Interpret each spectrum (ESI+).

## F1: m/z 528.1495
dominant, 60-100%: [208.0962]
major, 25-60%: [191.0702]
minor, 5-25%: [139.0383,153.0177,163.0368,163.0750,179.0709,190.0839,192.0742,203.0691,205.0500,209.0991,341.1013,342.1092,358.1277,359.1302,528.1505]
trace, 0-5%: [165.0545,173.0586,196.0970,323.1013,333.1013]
Likely formula C26H25NO11 ([M+H]+, ion C26H26NO11+). Likely class: Flavonoids. Elutes at 2.9 min.
Annotated peaks: 528.1505 = precursor | 358.1277 = C19H20NO6+ | 341.1013 = C19H17O6+ | 208.0962 = C11H14NO3+ | 205.0500 = C11H9O4+ | 203.0691 = C12H11O3+ | 191.0702 = C11H11O3+ | 173.0586 = C11H9O2+ | 165.0545 = C9H9O3+ | 163.0750 = C10H11O2+ | 153.0177 = C7H5O4+ | 139.0383 = C7H7O3+
Chance of each structure for C26H25NO11 [M+H]+: O=C(OC1Cc2c(O)cc(O)c(C3CCCN3)c2OC1c1cc(O)c(O)c(O)c1)c1cc(O)c(O)c(O)c1 (in silico) 0.16 | O=C(OC1Cc2c(cc(O)c(C3CCCN3)c2O)OC1c1cc(O)c(O)c(O)c1)c1cc(O)c(O)c(O)c1 (in silico) 0.04 | not listed 0.80

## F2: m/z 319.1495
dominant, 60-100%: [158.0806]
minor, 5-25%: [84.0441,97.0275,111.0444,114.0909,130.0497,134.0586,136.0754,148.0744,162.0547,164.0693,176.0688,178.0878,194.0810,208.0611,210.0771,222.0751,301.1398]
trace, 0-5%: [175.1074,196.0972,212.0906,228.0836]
Ion formula probably C13H23N2O7+. Elutes at 0.3 min.
Annotated peaks: 301.1398 = C13H21N2O6+ | 222.0751 = C11H12NO4+ | 212.0906 = C10H14NO4+ | 208.0611 = C10H10NO4+ | 196.0972 = C10H14NO3+ | 194.0810 = C10H12NO3+ | 175.1074 = C7H15N2O3+ | 164.0693 = C9H10NO2+ | 162.0547 = C9H8NO2+ | 158.0806 = C7H12NO3+ | 148.0744 = C9H10NO+ | 136.0754 = C8H10NO+ | 130.0497 = C5H8NO3+ | 114.0909 = C6H12NO+ | 111.0444 = C6H7O2+ | 97.0275 = C5H5O2+ | 84.0441 = C4H6NO+

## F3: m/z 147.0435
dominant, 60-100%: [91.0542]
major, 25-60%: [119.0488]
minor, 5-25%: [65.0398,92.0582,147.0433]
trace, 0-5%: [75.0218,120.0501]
The ion is C9H7O2+. Elutes at 3.1 min.
Annotated peaks: 147.0433 = precursor | 119.0488 = C8H7O+ | 91.0542 = C7H7+

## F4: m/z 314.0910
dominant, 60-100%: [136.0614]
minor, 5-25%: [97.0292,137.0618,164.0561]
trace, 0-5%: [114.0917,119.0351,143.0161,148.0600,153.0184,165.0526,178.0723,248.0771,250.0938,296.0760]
Putatively 5'-Deoxy-5'-(methylsulfinyl)adenosine (C11H15N5O4S, [M+H]+): CS(=O)CC1OC(n2cnc3c(N)ncnc32)C(O)C1O. Elutes at 0.3 min.
Annotated peaks: 178.0723 = C7H8N5O+ | 164.0561 = C6H6N5O+ | 148.0600 = C5H10NO4+ | 143.0161 = C6H7O2S+ | 136.0614 = C5H6N5+ protonated adenine | 119.0351 = C5H3N4+

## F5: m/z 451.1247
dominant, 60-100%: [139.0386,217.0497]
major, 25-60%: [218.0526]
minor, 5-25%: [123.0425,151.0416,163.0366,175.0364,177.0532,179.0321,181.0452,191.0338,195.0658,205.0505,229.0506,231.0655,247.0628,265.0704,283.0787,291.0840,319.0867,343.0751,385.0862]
The ion is C21H23O11+. Elutes at 0.8 min.
Annotated peaks: 291.0840 = C15H15O6+ | 265.0704 = C13H13O6+ | 231.0655 = C13H11O4+ | 217.0497 = C12H9O4+ | 195.0658 = C10H11O4+ | 191.0338 = C10H7O4+ | 177.0532 = C10H9O3+ | 139.0386 = C7H7O3+

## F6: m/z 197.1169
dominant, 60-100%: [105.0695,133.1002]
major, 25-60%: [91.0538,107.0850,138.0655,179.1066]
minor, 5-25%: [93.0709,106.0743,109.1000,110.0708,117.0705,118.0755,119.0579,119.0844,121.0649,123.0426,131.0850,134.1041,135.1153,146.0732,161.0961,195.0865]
Neutral formula C11H16O3 ([M+H]+); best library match Loliolide, SMILES CC1(C)CC(O)CC2(C)OC(=O)C=C12. Regioisomers cannot be ruled out by MS2. Elutes at 3.7 min.
Annotated peaks: 179.1066 = C11H15O2+ | 161.0961 = C11H13O+ | 133.1002 = C10H13+ | 131.0850 = C10H11+ | 121.0649 = C8H9O+ | 119.0844 = C9H11+ | 117.0705 = C9H9+ | 109.1000 = C8H13+ | 107.0850 = C8H11+ | 105.0695 = C8H9+ | 91.0538 = C7H7+

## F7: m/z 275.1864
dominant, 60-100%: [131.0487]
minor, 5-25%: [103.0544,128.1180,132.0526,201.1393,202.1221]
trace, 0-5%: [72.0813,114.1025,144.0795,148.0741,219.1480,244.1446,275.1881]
Likely formula C15H22N4O ([M+H]+, ion C15H23N4O+). Elutes at 3.3 min.
Annotated peaks: 275.1881 = precursor | 202.1221 = C13H16NO+ | 201.1393 = C13H17N2+ | 131.0487 = C9H7O+ | 128.1180 = C6H14N3+ | 103.0544 = C8H7+
Chance of each structure for C15H22N4O [M+H]+: CNC(=N)NCCCCNC(=O)C=Cc1ccccc1 (in silico) 0.22 | not listed 0.78

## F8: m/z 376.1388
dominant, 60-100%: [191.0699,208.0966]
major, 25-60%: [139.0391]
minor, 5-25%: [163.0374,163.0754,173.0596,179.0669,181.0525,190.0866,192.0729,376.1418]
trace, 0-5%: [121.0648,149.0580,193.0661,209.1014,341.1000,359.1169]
Likely formula C19H21NO7 ([M+H]+, ion C19H22NO7+). Elutes at 2.6 min.
Annotated peaks: 376.1418 = precursor | 208.0966 = C11H14NO3+ | 191.0699 = C11H11O3+ | 190.0866 = C11H12NO2+ | 173.0596 = C11H9O2+ | 163.0754 = C10H11O2+ | 139.0391 = C7H7O3+

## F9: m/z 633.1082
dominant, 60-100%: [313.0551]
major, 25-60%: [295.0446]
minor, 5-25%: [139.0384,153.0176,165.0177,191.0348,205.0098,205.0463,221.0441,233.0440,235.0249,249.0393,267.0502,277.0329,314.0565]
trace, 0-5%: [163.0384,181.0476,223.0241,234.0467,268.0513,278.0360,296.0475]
Likely formula C28H24O17 ([M+H]+, ion C28H25O17+). Elutes at 1.8 min.
Annotated peaks: 313.0551 = C13H13O9+ | 295.0446 = C13H11O8+ | 277.0329 = C13H9O7+ | 267.0502 = C12H11O7+ | 249.0393 = C12H9O6+ | 233.0440 = C12H9O5+ | 221.0441 = C11H9O5+ | 165.0177 = C8H5O4+ | 163.0384 = C9H7O3+ | 153.0176 = C7H5O4+ | 139.0384 = C7H7O3+
Chance of each structure for C28H24O17 [M+H]+: O=C(OC1Cc2c(O)cc3c(c2OC1c1cc(O)c(O)c(O)c1)C1(O)C(=O)OC(C(O)CO)C1(O)O3)c1cc(O)c(O)c(O)c1 0.37 | O=C1OC(C(O)COc2c(O)cc(O)c3c2OC(c2cc(O)c(O)c(O)c2)C(OC(=O)c2cc(O)c(O)c(O)c2)C3)C(O)=C1O 0.03 | not listed 0.60

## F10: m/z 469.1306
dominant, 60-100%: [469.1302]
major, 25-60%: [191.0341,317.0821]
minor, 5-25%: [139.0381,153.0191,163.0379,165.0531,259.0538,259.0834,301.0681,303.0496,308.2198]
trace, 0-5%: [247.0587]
Likely formula C19H26O12 ([M+Na]+, ion C19H26NaO12+). Elutes at 3.3 min.
Annotated peaks: 469.1302 = precursor | 317.0821 = C11H18NaO9+ | 247.0587 = C13H11O5+ | 191.0341 = C10H7O4+ | 163.0379 = C9H7O3+ | 139.0381 = C7H7O3+

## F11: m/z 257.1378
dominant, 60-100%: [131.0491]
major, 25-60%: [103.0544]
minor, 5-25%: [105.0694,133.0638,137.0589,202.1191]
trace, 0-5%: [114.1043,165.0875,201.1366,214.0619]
Likely formula C13H20O5 ([M+H]+, ion C13H21O5+). Elutes at 3.0 min.
Annotated peaks: 137.0589 = C8H9O2+ | 133.0638 = C9H9O+ | 131.0491 = C9H7O+ | 105.0694 = C8H9+ | 103.0544 = C8H7+
Chance of each structure for C13H20O5 [M+H]+: 2-[4-(3-Hydroxypropyl)-2-methoxyphenoxy]-1,3-propanediol, COc1cc(CCCO)ccc1OC(CO)CO 0.38 | COc1cc(CCC(O)CC(O)CO)ccc1O (in silico) 0.07 | 6-(3-hydroxy-4-methoxyphenyl)hexane-1,2,4-triol, COc1ccc(CCC(O)CC(O)CO)cc1O 0.03 | not listed 0.52

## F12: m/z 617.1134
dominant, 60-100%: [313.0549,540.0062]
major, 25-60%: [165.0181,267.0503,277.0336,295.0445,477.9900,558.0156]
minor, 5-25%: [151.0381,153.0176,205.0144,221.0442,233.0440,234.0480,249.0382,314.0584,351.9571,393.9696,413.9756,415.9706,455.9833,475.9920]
Likely formula C28H24O16 ([M+H]+, ion C28H25O16+). Elutes at 3.0 min.
Annotated peaks: 313.0549 = C13H13O9+ | 295.0445 = C13H11O8+ | 277.0336 = C13H9O7+ | 267.0503 = C12H11O7+ | 249.0382 = C12H9O6+ | 233.0440 = C12H9O5+ | 221.0442 = C11H9O5+ | 165.0181 = C8H5O4+ | 153.0176 = C7H5O4+ | 151.0381 = C8H7O3+

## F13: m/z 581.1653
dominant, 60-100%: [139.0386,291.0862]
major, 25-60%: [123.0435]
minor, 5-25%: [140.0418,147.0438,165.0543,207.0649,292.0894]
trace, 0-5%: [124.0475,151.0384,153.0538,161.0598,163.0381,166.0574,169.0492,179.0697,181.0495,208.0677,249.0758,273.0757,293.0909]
The ion is C30H29O12+. Elutes at 3.0 min.
Annotated peaks: 291.0862 = C15H15O6+ | 273.0757 = C15H13O5+ | 207.0649 = C11H11O4+ | 165.0543 = C9H9O3+ | 147.0438 = C9H7O2+ | 139.0386 = C7H7O3+ | 123.0435 = C7H7O2+

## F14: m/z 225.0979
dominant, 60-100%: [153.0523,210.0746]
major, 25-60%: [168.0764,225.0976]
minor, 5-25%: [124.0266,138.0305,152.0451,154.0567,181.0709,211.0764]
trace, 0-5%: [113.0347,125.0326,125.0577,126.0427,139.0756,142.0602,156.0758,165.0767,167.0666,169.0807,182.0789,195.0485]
Likely formula C9H12N4O3 ([M+H]+, ion C9H13N4O3+). Likely class: Imidazopyrimidines. Elutes at 1.8 min.
Annotated peaks: 225.0976 = precursor | 210.0746 = C8H10N4O3+• | 181.0709 = C7H9N4O2+ | 168.0764 = C7H10N3O2+ | 153.0523 = C6H7N3O2+• | 152.0451 = C6H6N3O2+ | 113.0347 = C4H5N2O2+
Chance of each structure for C9H12N4O3 [M+H]+: Theacrine, Cn1c(=O)c2c(n(C)c1=O)n(C)c(=O)n2C 0.30 | 8-methoxy-1,3,9-trimethylpurine-2,6-dione, COc1nc2c(=O)n(C)c(=O)n(C)c2n1C 0.14 | 8-methoxy-1,3,7-trimethylpurine-2,6-dione, COc1nc2c(c(=O)n(C)c(=O)n2C)n1C 0.10 | 6,8-dimethoxy-3,9-dimethylpurin-2-one, COc1nc(=O)n(C)c2c1nc(OC)n2C 0.04 | not listed 0.42

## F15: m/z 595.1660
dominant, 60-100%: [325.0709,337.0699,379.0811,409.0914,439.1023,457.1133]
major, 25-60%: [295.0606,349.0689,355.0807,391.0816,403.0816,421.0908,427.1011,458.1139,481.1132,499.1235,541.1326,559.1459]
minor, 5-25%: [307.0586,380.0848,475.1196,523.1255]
[M+H]+, C27H30O15, O=c1cc(-c2ccc(O)cc2)oc2c(C3OC(CO)C(O)C(O)C3O)c(O)c(C3OC(CO)C(O)C(O)C3O)c(O)c12, Vicenin 2 [level 2] Could also be 5,7-dihydroxy-3-(4-hydroxyphenyl)-6,8-bis[3,4,5-trihydroxy-6-(hydroxymethyl)oxan-2-yl]chromen-4-one (O=c1c(-c2ccc(O)cc2)coc2c(C3OC(CO)C(O)C(O)C3O)c(O)c(C3OC(CO)C(O)C(O)C3O)c(O)c12). Elutes at 3.3 min.
Annotated peaks: 559.1459 = C27H27O13+ | 541.1326 = C27H25O12+ | 499.1235 = C25H23O11+ | 481.1132 = C25H21O10+ | 475.1196 = C23H23O11+ | 457.1133 = C23H21O10+ | 427.1011 = C22H19O9+ | 355.0807 = C19H15O7+ | 337.0699 = C19H13O6+ | 325.0709 = C18H13O6+ | 307.0586 = C18H11O5+ | 295.0606 = C17H11O5+

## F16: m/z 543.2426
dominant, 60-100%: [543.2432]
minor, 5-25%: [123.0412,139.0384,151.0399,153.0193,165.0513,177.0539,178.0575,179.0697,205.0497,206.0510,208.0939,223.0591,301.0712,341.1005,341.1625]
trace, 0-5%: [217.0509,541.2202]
Likely formula C24H40O12 ([M+Na]+, ion C24H40NaO12+). Another ion of the same compound would help confirm this. Elutes at 3.3 min.
Annotated peaks: 543.2432 = precursor | 223.0591 = C11H11O5+ | 205.0497 = C11H9O4+ | 179.0697 = C10H11O3+ | 177.0539 = C10H9O3+ | 165.0513 = C7H10NaO3+ | 139.0384 = C7H7O3+ | 123.0412 = C5H8NaO2+

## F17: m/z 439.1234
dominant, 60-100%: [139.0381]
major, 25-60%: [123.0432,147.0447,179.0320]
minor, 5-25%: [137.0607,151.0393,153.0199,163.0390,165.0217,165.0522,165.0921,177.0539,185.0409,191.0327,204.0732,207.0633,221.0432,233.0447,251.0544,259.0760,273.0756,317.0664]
Likely formula C20H22O11 ([M+H]+, ion C20H23O11+). Elutes at 3.0 min.
Annotated peaks: 317.0664 = C16H13O7+ | 273.0756 = C15H13O5+ | 259.0760 = C18H11O2+ | 251.0544 = C12H11O6+ | 233.0447 = C12H9O5+ | 221.0432 = C11H9O5+ | 191.0327 = C10H7O4+ | 177.0539 = C10H9O3+ | 163.0390 = C9H7O3+ | 151.0393 = C8H7O3+ | 139.0381 = C7H7O3+ | 123.0432 = C7H7O2+
Chance of each structure for C20H22O11 [M+H]+: Oc1ccc(C2Oc3cc(OC4OC(O)C(O)C(O)C4O)cc(O)c3CC2O)cc1O (in silico) 0.11 | Loquatoside, Oc1cc(O)c2c(c1)OC(c1ccc(O)c(O)c1)C(OC1OCC(O)C(O)C1O)C2O 0.06 | not listed 0.83

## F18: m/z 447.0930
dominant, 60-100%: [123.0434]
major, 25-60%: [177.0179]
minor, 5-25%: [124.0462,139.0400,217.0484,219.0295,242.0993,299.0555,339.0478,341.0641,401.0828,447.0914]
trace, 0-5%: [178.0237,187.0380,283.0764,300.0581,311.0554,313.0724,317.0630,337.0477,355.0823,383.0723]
The ion is C21H19O11+. Elutes at 0.6 min.
Annotated peaks: 447.0914 = precursor | 355.0823 = C19H15O7+ | 341.0641 = C18H13O7+ | 339.0478 = C18H11O7+ | 317.0630 = C16H13O7+ | 299.0555 = C16H11O6+ | 219.0295 = C11H7O5+ | 217.0484 = C12H9O4+ | 177.0179 = C9H5O4+ | 123.0434 = C7H7O2+

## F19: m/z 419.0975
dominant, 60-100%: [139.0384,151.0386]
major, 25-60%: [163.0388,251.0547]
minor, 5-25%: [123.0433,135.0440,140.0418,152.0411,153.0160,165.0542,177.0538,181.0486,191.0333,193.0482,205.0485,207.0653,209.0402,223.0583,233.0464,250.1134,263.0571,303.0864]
The ion is C20H19O10+. Likely class: Flavonoids. Elutes at 2.9 min.
Annotated peaks: 303.0864 = C16H15O6+ | 251.0547 = C12H11O6+ | 223.0583 = C11H11O5+ | 207.0653 = C11H11O4+ | 205.0485 = C11H9O4+ | 193.0482 = C10H9O4+ | 191.0333 = C10H7O4+ | 181.0486 = C9H9O4+ | 177.0538 = C10H9O3+ | 165.0542 = C9H9O3+ | 163.0388 = C9H7O3+ | 151.0386 = C8H7O3+ | 139.0384 = C7H7O3+ | 135.0440 = C8H7O2+ | 123.0433 = C7H7O2+

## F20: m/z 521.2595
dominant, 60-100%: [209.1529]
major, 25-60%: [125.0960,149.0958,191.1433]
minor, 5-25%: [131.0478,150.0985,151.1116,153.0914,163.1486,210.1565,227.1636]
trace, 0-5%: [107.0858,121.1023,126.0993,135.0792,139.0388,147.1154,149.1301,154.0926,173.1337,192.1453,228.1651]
The ion is C24H41O12+. Elutes at 3.3 min.
Annotated peaks: 227.1636 = C13H23O3+ | 209.1529 = C13H21O2+ | 191.1433 = C13H19O+ | 163.1486 = C12H19+ | 153.0914 = C9H13O2+ | 151.1116 = C10H15O+ | 149.0958 = C10H13O+ | 135.0792 = C9H11O+ | 125.0960 = C8H13O+ | 107.0858 = C8H11+

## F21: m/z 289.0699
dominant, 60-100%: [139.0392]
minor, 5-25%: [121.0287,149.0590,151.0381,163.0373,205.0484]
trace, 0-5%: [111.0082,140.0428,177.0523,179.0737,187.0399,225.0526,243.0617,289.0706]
The ion is C15H13O6+. Likely class: Flavonoids. Elutes at 1.4 min.
Annotated peaks: 289.0706 = precursor | 205.0484 = C11H9O4+ | 151.0381 = C8H7O3+ | 149.0590 = C9H9O2+ | 139.0392 = C7H7O3+ | 121.0287 = C7H5O2+
Chance of each structure: Epigallocatechin, Oc1cc(O)c2c(c1)OC(c1cc(O)c(O)c(O)c1)C(O)C2 as [M+H-H2O]+ 0.30 | O=C1C=CC(C2Oc3cc(O)cc(O)c3CC2O)=CC1=O as [M+H]+ 0.05 | not listed 0.65

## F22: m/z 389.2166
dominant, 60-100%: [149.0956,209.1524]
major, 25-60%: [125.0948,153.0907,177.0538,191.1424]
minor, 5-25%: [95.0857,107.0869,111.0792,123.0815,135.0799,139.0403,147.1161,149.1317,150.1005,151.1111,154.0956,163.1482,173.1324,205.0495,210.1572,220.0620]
Likely formula C19H32O8 ([M+H]+, ion C19H33O8+). Elutes at 3.2 min.
Annotated peaks: 209.1524 = C13H21O2+ | 205.0495 = C11H9O4+ | 191.1424 = C13H19O+ | 177.0538 = C10H9O3+ | 173.1324 = C13H17+ | 163.1482 = C12H19+ | 153.0907 = C9H13O2+ | 151.1111 = C10H15O+ | 149.1317 = C11H17+ | 149.0956 = C10H13O+ | 147.1161 = C11H15+ | 135.0799 = C9H11O+ | 125.0948 = C8H13O+ | 111.0792 = C7H11O+ | 95.0857 = C7H11+

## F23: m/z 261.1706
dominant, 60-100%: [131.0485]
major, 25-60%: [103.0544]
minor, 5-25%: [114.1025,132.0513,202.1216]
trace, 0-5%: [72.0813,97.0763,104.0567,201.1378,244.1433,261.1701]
Likely formula C14H20N4O ([M+H]+, ion C14H21N4O+). Elutes at 3.0 min.
Annotated peaks: 261.1701 = precursor | 202.1216 = C13H16NO+ | 131.0485 = C9H7O+ | 114.1025 = C5H12N3+ | 103.0544 = C8H7+
Chance of each structure for C14H20N4O [M+H]+: N-[4-(diaminomethylideneamino)butyl]-3-phenylprop-2-enamide, N=C(N)NCCCCNC(=O)C=Cc1ccccc1 (in silico) 0.23 | not listed 0.77

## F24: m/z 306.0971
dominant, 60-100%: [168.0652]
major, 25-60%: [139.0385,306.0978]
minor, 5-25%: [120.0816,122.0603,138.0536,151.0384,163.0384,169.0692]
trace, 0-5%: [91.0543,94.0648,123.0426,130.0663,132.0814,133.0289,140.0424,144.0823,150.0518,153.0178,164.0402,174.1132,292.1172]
Likely formula C15H15NO6 ([M+H]+, ion C15H16NO6+). Elutes at 0.5 min.
Annotated peaks: 306.0978 = precursor | 168.0652 = C8H10NO3+ | 163.0384 = C9H7O3+ | 151.0384 = C8H7O3+ | 139.0385 = C7H7O3+ | 122.0603 = C7H8NO+
Chance of each structure for C15H15NO6 [M+H]+: Nc1c(O)cc(C2Oc3cc(O)cc(O)c3CC2O)cc1O 0.15 | Nc1cc(C2Oc3cc(O)cc(O)c3CC2O)cc(O)c1O (in silico) 0.04 | not listed 0.81

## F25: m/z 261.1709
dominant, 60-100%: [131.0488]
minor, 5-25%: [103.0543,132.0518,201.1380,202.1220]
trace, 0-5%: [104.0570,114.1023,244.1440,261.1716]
Likely formula C14H20N4O ([M+H]+, ion C14H21N4O+). Elutes at 3.7 min.
Annotated peaks: 261.1716 = precursor | 202.1220 = C13H16NO+ | 201.1380 = C13H17N2+ | 131.0488 = C9H7O+ | 114.1023 = C5H12N3+ | 103.0543 = C8H7+
Chance of each structure for C14H20N4O [M+H]+: N-[4-(diaminomethylideneamino)butyl]-3-phenylprop-2-enamide, N=C(N)NCCCCNC(=O)C=Cc1ccccc1 (in silico) 0.23 | not listed 0.77

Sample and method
Sample origin: Camellia sinensis
MS platform: maXis
Material: dry tea leaves
Method: C18 RP-UHPLC, maXis Impact HD, ESI positive
Brand: Higghing &
Strain: Green tea
Treatment: no brewing (dry leaves)
Extract: ethanol-water (19:1)
Study: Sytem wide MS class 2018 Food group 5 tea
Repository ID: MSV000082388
